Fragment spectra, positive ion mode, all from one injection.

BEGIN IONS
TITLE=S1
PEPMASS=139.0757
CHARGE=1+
69.034 83 C4H5O+
69.071 239 C5H9+
79.055 123 C6H7+
81.034 270 C5H5O+
81.071 222 C6H9+
83.050 313 C5H7O+
83.086 96 C6H11+
91.055 61 C7H7+
93.071 438 C7H9+
95.050 573 C6H7O+
95.086 219 C7H11+
97.065 344 C6H9O+
98.985 66
121.029 342
121.040 92
121.065 288 C8H9O+
121.102 277
139.076 999 precursor
END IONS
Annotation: Ion formula C8H11O2+; adduct and structure open. Observed at 17.5 min.

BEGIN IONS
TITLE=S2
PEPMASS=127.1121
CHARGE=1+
55.055 52 C4H7+
57.034 96 C3H5O+
57.071 193 C4H9+
65.983 33
67.055 280 C5H7+
67.936 176
69.071 84 C5H9+
71.050 75 C4H7O+
79.055 181 C6H7+
81.034 79
81.071 999 C6H9+
85.065 276 C5H9O+
85.946 81
99.081 84 C6H11O+
109.065 459
109.102 346 C8H13+
117.941 37
127.112 89 precursor
END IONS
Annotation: C8H15O+; most likely C8H14O as [M+H]+. No structure assigned. Observed at 17.5 min.

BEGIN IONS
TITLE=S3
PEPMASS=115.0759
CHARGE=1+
55.019 15
55.055 228 C4H7+
57.035 62 C3H5O+
59.050 74 C3H7O+
60.912 11
69.071 999 C5H9+
71.030 25
71.050 14
73.029 20
73.066 175 C4H9O+
75.027 137
79.055 22
93.038 132
97.029 26
97.065 403 C6H9O+
97.102 18
98.069 14
115.076 204 precursor
END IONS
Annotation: C6H11O2+; most likely C6H10O2 as [M+H]+. No structure assigned. Observed at 17.5 min.

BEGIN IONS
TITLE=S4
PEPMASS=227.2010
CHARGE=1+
55.055 337 C4H7+
57.071 498 C4H9+
67.055 335 C5H7+
69.071 999 C5H9+
81.071 412 C6H9+
83.086 544 C6H11+
95.086 871 C7H11+
97.066 368 C6H9O+
97.102 456 C7H13+
101.060 313 C5H9O2+
107.086 390 C8H11+
109.065 382
109.102 592 C8H13+
121.102 632 C9H13+
123.081 509
135.117 444
169.086 382
227.200 530 precursor
END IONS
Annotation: Level 3: C14H26O2 | [M+H]+ | FA 14:1 or isomer. Observed at 17.5 min.

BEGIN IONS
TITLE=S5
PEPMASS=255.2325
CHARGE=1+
55.055 294 C4H7+
57.071 600 C4H9+
67.055 415 C5H7+
69.071 806 C5H9+
71.086 484 C5H11+
81.071 830 C6H9+
83.086 662 C6H11+
93.071 268 C7H9+
95.086 999 C7H11+
97.065 421 C6H9O+
97.102 620 C7H13+
107.086 434 C8H11+
109.102 674 C8H13+
121.102 660 C9H13+
123.117 456 C9H15+
135.117 659 C10H15+
149.133 416
163.149 266
END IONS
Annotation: Ion formula C16H31O2+; adduct and structure open. Observed at 17.5 min.

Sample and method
Source given for the study: C57BL/6
Acquired on: Q-Exactive
Study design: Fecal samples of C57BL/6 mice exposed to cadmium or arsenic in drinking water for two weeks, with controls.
This injection: method: nanoLC Q-Exactive positive DDA
Study: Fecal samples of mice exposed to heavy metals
